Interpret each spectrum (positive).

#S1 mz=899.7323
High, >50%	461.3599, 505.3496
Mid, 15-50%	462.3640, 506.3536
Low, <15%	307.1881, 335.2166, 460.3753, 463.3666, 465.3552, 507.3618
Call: Likely formula C27H50O4 ([2M+Na]+, ion C54H100NaO8+). Likely class: Fatty Acyls. This ion alone may not settle the call. (p = 0.92). Elutes at 6.0 min.

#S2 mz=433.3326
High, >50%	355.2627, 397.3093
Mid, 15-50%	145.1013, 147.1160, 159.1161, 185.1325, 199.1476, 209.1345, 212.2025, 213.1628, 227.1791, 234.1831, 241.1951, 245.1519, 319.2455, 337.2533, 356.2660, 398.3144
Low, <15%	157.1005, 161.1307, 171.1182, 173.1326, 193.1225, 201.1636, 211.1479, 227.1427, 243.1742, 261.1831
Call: The ion is C27H45O4+. Likely class: Steroids and steroid derivatives. (p = 0.98). Elutes at 5.4 min.
Ranked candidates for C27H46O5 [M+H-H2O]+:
- CC(C)OC(=O)CCC(C)C1CCC2C3C(O)CC4CC(O)CCC4(C)C3CC(O)C12C, p=39%
- CCCOC(=O)CCC(C)C1CCC2C3C(O)CC4CC(O)CCC4(C)C3CC(O)C12C, p=12%
- CC(C)OC1CC2CC(O)CCC2(C)C2CC(O)C3(C)C(C(C)CCC(=O)O)CCC3C12, p=4%
- CC(C)OC1CCC2(C)C(C1)CC(O)C1C2CC(O)C2(C)C(C(C)CCC(=O)O)CCC12, p=4%
- none of these, p=41%
Annotated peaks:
- 397.3093: C27H41O2+ (2 H2O lost)
- 355.2627: C24H35O2+ (C3H10O2 lost)
- 261.1831: C17H25O2+
- 245.1519: C16H21O2+
- 243.1742: C17H23O+
- 241.1951: C18H25+
- 227.1791: C17H23+
- 227.1427: C16H19O+
- 213.1628: C16H21+
- 211.1479: C16H19+
- 201.1636: C15H21+
- 199.1476: C15H19+
- 193.1225: C12H17O2+
- 185.1325: C14H17+
- 173.1326: C13H17+
- 159.1161: C12H15+
- 157.1005: C12H13+
- 147.1160: C11H15+
- 145.1013: C11H13+

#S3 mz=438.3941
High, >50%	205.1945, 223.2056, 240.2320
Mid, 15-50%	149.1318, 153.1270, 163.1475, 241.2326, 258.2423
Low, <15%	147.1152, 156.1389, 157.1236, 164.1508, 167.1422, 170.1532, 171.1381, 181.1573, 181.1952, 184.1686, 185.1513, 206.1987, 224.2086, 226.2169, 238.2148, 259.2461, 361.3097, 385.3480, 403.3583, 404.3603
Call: The ion is C27H52NO3+. Likely class: Fatty Acyls. (p = 0.99). Elutes at 5.7 min.
Annotated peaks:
- 258.2423: C15H32NO2+
- 240.2320: C15H30NO+
- 223.2056: C15H27O+
- 205.1945: C15H25+
- 184.1686: C11H22NO+
- 181.1573: C12H21O+
- 170.1532: C10H20NO+
- 167.1422: C11H19O+
- 163.1475: C12H19+
- 153.1270: C10H17O+
- 149.1318: C11H17+

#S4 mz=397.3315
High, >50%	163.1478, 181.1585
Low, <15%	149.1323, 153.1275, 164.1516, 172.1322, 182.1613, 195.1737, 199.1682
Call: The ion is C24H45O4+. (p = 1.00). Elutes at 5.6 min.
Annotated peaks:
- 199.1682: C12H23O2+
- 181.1585: C12H21O+
- 163.1478: C12H19+

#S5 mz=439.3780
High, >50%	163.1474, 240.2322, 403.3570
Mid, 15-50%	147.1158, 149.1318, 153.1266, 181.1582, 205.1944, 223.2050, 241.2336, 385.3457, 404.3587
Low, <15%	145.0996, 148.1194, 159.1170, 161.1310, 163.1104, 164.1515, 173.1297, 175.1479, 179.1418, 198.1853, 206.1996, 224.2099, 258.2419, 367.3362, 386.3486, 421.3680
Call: Likely formula C27H50O4 ([M+H]+, ion C27H51O4+). Likely class: Fatty Acyls. (p = 0.99). Elutes at 5.9 min.
Ranked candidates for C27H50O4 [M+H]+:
- C=CCCCCCCCCCC(=O)OCCCCCCCCCCCCCCC(=O)O, p=18%
- 3-undec-10-enoyloxyhexadecanoic acid, C=CCCCCCCCCC(=O)OC(CCCCCCCCCCCCC)CC(=O)O, p=4%
- C=CCCCCCCCCCC(=O)OC(CCCCCCCCCCCC)CC(=O)O (in silico), p=3%
- none of these, p=75%
Annotated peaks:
- 403.3570: C27H47O2+ (2 H2O lost)
- 385.3457: C27H45O+ (3 H2O lost)
- 367.3362: C27H43+ (H8O4 lost)
- 223.2050: C15H27O+
- 205.1944: C15H25+
- 181.1582: C12H21O+
- 179.1418: C12H19O+
- 175.1479: C13H19+
- 163.1474: C12H19+
- 163.1104: C11H15O+
- 161.1310: C12H17+
- 159.1170: C12H15+
- 153.1266: C10H17O+
- 149.1318: C11H17+
- 147.1158: C11H15+

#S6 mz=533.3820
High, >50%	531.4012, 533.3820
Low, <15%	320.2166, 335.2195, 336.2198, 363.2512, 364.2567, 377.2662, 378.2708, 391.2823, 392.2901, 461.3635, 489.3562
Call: Not annotated. Elutes at 6.1 min.

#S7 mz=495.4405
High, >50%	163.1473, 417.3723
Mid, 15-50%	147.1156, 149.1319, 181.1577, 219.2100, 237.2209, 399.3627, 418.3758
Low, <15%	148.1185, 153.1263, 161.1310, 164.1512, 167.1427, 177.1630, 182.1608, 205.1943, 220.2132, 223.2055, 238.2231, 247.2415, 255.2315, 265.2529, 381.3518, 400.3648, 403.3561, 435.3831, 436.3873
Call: The ion is C31H59O4+. Likely class: Fatty Acyls. (p = 1.00). Elutes at 7.4 min.
Annotated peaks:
- 435.3831: C28H51O3+ (C3H8O lost)
- 417.3723: C28H49O2+ (C3H10O2 lost)
- 381.3518: C28H45+
- 255.2315: C16H31O2+
- 247.2415: C18H31+
- 237.2209: C16H29O+
- 223.2055: C15H27O+
- 219.2100: C16H27+
- 205.1943: C15H25+
- 181.1577: C12H21O+
- 177.1630: C13H21+
- 167.1427: C11H19O+
- 163.1473: C12H19+
- 161.1310: C12H17+
- 153.1263: C10H17O+
- 149.1319: C11H17+
- 147.1156: C11H15+

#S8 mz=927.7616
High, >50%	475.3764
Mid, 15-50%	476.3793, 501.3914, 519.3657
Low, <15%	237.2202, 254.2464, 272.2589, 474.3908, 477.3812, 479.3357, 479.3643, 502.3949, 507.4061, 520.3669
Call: Likely formula C28H52O4 ([2M+Na]+, ion C56H104NaO8+). Likely class: Fatty Acyls. This ion alone may not settle the call. (p = 0.91). Elutes at 6.3 min.
Annotated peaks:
- 475.3764: C30H51O4+
- 237.2202: C16H29O+

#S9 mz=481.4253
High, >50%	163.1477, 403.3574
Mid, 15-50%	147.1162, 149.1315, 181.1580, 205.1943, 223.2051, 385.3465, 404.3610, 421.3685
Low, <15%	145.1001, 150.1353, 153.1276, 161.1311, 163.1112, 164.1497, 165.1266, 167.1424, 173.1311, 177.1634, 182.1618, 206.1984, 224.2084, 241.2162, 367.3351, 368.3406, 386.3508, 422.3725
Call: The ion is C30H57O4+. Likely class: Fatty Acyls. (p = 1.00). Elutes at 7.2 min.
Annotated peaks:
- 385.3465: C27H45O+ (C3H12O3 lost)
- 367.3351: C27H43+
- 241.2162: C15H29O2+
- 223.2051: C15H27O+
- 205.1943: C15H25+
- 181.1580: C12H21O+
- 177.1634: C13H21+
- 173.1311: C13H17+
- 167.1424: C11H19O+
- 165.1266: C11H17O+
- 163.1477: C12H19+
- 163.1112: C11H15O+
- 161.1311: C12H17+
- 153.1276: C10H17O+
- 149.1315: C11H17+
- 147.1162: C11H15+
- 145.1001: C11H13+

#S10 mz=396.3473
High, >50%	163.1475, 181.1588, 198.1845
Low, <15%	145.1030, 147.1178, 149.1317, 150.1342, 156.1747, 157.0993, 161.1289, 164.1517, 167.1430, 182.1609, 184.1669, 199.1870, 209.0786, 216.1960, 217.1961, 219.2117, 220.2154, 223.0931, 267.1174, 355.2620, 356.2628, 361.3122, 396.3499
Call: The ion is C24H46NO3+. (p = 0.94). Elutes at 5.1 min.
Annotated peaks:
- 396.3499: precursor
- 216.1960: C12H26NO2+
- 198.1845: C12H24NO+
- 181.1588: C12H21O+
- 163.1475: C12H19+
- 156.1747: C10H22N+
- 149.1317: C11H17+

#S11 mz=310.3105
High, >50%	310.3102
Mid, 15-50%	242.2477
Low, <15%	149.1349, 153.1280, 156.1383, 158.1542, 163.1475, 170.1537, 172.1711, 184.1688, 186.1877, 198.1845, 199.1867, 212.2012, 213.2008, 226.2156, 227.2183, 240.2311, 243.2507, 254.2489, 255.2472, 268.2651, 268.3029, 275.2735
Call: The ion is C20H40NO+. (p = 0.97). Elutes at 5.0 min.
Ranked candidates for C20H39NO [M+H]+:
- N-pentylpentadec-9-enamide, CCCCCC=CCCCCCCCC(=O)NCCCCC, p=9%
- amylamine-C15:1, CCCCC=CCCCCCCCCC(=O)NCCCCC, p=4%
- none of these, p=87%
Annotated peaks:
- 310.3102: precursor
- 242.2477: C15H32NO+ (C5H8 lost)
- 240.2311: C15H30NO+ (C5H10 lost)
- 226.2156: C14H28NO+ (C6H12 lost)
- 198.1845: C12H24NO+
- 184.1688: C11H22NO+
- 170.1537: C10H20NO+
- 163.1475: C12H19+
- 158.1542: C9H20NO+
- 156.1383: C9H18NO+

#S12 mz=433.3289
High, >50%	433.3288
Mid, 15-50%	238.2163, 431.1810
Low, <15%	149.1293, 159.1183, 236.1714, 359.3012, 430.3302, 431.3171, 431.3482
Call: Unassigned. Elutes at 5.8 min.

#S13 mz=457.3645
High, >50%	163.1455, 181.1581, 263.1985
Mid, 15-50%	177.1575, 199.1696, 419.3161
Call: The ion is C28H50NaO3+. This ion alone may not settle the call. (p = 0.91). Elutes at 6.5 min.
Annotated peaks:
- 181.1581: C12H21O+

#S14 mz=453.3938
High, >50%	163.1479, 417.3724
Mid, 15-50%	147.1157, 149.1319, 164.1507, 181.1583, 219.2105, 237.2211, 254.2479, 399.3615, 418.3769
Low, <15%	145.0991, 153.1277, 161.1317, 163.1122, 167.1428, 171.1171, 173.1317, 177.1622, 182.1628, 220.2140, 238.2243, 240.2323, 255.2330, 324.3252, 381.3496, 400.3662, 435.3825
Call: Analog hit: *OCCCCCCCCCCCCCCC(=O)O with * = one 12:1 acyl chain | [M+H]+ | delta +14.0157 | +CH2. Ion C28H53O4+, neutral C28H52O4. Reads as one more CH2 (methylated form or homolog). Elutes at 6.1 min.
Annotated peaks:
- 435.3825: C28H51O3+ (H2O lost)
- 417.3724: C28H49O2+ (2 H2O lost)
- 399.3615: C28H47O+ (3 H2O lost)
- 381.3496: C28H45+ (H8O4 lost)
- 237.2211: C16H29O+
- 219.2105: C16H27+
- 181.1583: C12H21O+
- 177.1622: C13H21+
- 173.1317: C13H17+
- 171.1171: C13H15+
- 167.1428: C11H19O+
- 163.1479: C12H19+
- 161.1317: C12H17+
- 153.1277: C10H17O+
- 149.1319: C11H17+
- 147.1157: C11H15+

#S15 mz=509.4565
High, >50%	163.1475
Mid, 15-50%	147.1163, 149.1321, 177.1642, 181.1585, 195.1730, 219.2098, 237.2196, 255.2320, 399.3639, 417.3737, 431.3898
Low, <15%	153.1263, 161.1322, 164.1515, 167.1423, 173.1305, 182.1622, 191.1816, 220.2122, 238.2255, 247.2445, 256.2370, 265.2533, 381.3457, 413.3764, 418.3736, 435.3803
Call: *OC(CCCCCCCCCCCCCCCCCC)C(=O)O with * = one 12:1 acyl chain, C32H60O4, [M+H]+ (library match). Double-bond position and branching are not determined. Elutes at 7.7 min.
Annotated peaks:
- 435.3803: C28H51O3+ (C4H10O lost)
- 413.3764: C29H49O+ (C3H12O3 lost)
- 255.2320: C16H31O2+
- 237.2196: C16H29O+
- 219.2098: C16H27+
- 195.1730: C13H23O+
- 181.1585: C12H21O+
- 167.1423: C11H19O+
- 163.1475: C12H19+
- 161.1322: C12H17+
- 153.1263: C10H17O+
- 149.1321: C11H17+
- 147.1163: C11H15+

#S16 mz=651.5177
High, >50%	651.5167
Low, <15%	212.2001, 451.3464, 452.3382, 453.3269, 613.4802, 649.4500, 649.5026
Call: Unknown. Elutes at 7.4 min.

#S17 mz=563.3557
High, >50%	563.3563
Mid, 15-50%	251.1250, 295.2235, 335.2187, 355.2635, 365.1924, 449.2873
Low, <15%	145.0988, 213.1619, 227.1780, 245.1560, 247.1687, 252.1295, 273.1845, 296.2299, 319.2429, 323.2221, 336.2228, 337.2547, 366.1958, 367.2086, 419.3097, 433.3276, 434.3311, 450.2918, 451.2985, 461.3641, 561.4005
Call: Likely formula C30H52O8 ([M+Na]+, ion C30H52NaO8+). (p = 0.96). Elutes at 5.2 min.
Annotated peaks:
- 563.3563: precursor
- 433.3276: C25H46NaO4+
- 365.1924: C18H30NaO6+
- 335.2187: C18H32NaO4+
- 295.2235: C16H32NaO3+
- 251.1250: C12H20NaO4+
- 247.1687: C16H23O2+
- 227.1780: C17H23+

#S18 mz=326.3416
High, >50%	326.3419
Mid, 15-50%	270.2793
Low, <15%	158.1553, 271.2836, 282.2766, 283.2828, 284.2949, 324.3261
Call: Likely formula C21H43NO ([M+H]+, ion C21H44NO+). Likely class: Fatty Acyls. (p = 0.97). Elutes at 5.6 min.
Annotated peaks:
- 326.3419: precursor
- 284.2949: C18H38NO+ (C3H6 lost)
- 270.2793: C17H36NO+ (C4H8 lost)

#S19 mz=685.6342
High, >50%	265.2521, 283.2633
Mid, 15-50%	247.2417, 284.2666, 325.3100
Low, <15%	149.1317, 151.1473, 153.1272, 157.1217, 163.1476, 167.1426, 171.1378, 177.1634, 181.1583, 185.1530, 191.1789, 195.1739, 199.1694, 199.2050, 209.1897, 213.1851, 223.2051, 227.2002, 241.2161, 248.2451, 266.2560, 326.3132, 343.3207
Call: The ion is C42H85O6+. Likely class: Fatty Acyls. (p = 0.91). Elutes at 5.1 min.
Annotated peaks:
- 325.3100: C21H41O2+
- 283.2633: C18H35O2+
- 265.2521: C18H33O+
- 247.2417: C18H31+
- 227.2002: C14H27O2+
- 213.1851: C13H25O2+
- 209.1897: C14H25O+
- 199.1694: C12H23O2+
- 195.1739: C13H23O+
- 191.1789: C14H23+
- 185.1530: C11H21O2+
- 181.1583: C12H21O+
- 177.1634: C13H21+
- 171.1378: C10H19O2+
- 167.1426: C11H19O+
- 163.1476: C12H19+
- 157.1217: C9H17O2+
- 153.1272: C10H17O+
- 149.1317: C11H17+

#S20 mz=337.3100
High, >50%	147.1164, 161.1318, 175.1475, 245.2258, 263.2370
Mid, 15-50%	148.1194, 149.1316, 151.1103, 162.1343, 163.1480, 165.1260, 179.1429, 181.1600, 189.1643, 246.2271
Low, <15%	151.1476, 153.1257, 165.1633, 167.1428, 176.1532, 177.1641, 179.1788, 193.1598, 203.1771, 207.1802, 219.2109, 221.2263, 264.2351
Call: Likely formula C22H40O2 ([M+H]+, ion C22H41O2+). Likely class: Fatty Acyls. (p = 0.97). Elutes at 5.0 min.
Annotated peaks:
- 263.2370: C18H31O+ (C4H10O lost)
- 221.2263: C16H29+
- 219.2109: C16H27+
- 179.1788: C13H23+
- 179.1429: C12H19O+
- 177.1641: C13H21+
- 175.1475: C13H19+
- 167.1428: C11H19O+
- 165.1633: C12H21+
- 165.1260: C11H17O+
- 163.1480: C12H19+
- 161.1318: C12H17+
- 151.1476: C11H19+
- 151.1103: C10H15O+
- 149.1316: C11H17+
- 147.1164: C11H15+

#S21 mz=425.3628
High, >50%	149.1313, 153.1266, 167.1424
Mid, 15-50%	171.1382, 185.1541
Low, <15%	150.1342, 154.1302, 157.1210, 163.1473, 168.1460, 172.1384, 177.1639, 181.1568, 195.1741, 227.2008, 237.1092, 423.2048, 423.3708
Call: Likely formula C26H48O4 ([M+H]+, ion C26H49O4+). Likely class: Fatty Acyls. (p = 0.99). Elutes at 6.6 min.
Ranked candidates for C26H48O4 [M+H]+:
- CCCCC=CCCCCCCCCC(=O)OC(CCCCCCCC)CC(=O)O, p=28%
- C=CCCCCCCCCCC(=O)OC(CCCCCCCCCCCC)C(=O)O, p=13%
- C=CCCCCCCCCC(=O)OC(CCCCCCCCCCCC)CC(=O)O (in silico), p=7%
- 3-[(Z)-tetradec-7-enoyl]oxydodecanoic acid, CCCCCCC=CCCCCCC(=O)OC(CCCCCCCCC)CC(=O)O, p=5%
- none of these, p=47%
Annotated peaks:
- 195.1741: C13H23O+
- 177.1639: C13H21+
- 171.1382: C10H19O2+
- 167.1424: C11H19O+
- 163.1473: C12H19+
- 153.1266: C10H17O+
- 149.1313: C11H17+

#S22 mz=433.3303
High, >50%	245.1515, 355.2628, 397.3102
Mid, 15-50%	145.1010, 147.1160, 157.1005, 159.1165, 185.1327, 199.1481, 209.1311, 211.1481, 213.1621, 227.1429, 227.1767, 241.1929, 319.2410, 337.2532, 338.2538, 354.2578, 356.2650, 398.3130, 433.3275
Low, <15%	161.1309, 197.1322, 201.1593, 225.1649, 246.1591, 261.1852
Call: The ion is C27H45O4+. Likely class: Steroids and steroid derivatives. (p = 0.98). Elutes at 5.9 min.
Ranked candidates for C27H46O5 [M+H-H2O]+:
- CC(C)OC(=O)CCC(C)C1CCC2C3C(O)CC4CC(O)CCC4(C)C3CC(O)C12C, p=39%
- CCCOC(=O)CCC(C)C1CCC2C3C(O)CC4CC(O)CCC4(C)C3CC(O)C12C, p=12%
- CC(C)OC1CC2CC(O)CCC2(C)C2CC(O)C3(C)C(C(C)CCC(=O)O)CCC3C12, p=4%
- CC(C)OC1CCC2(C)C(C1)CC(O)C1C2CC(O)C2(C)C(C(C)CCC(=O)O)CCC12, p=4%
- none of these, p=41%
Annotated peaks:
- 433.3275: precursor
- 397.3102: C27H41O2+ (2 H2O lost)
- 355.2628: C24H35O2+ (C3H10O2 lost)
- 319.2410: C24H31+
- 227.1429: C16H19O+
- 213.1621: C16H21+
- 211.1481: C16H19+
- 209.1311: C16H17+
- 199.1481: C15H19+
- 197.1322: C15H17+
- 185.1327: C14H17+
- 161.1309: C12H17+
- 159.1165: C12H15+
- 157.1005: C12H13+
- 147.1160: C11H15+
- 145.1010: C11H13+

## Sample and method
Acquired on: maXis
Study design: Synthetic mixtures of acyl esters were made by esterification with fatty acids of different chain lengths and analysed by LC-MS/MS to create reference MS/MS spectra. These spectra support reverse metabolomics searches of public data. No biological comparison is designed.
Material: synthetic acyl ester mixture with fatty acid C12:1
Method: LC-MS/MS, maXis Q-ToF, positive mode
Run type: standard
Study: Synthetic mixtures of acyl esters
Keywords: acyl esters, lipid
MassIVE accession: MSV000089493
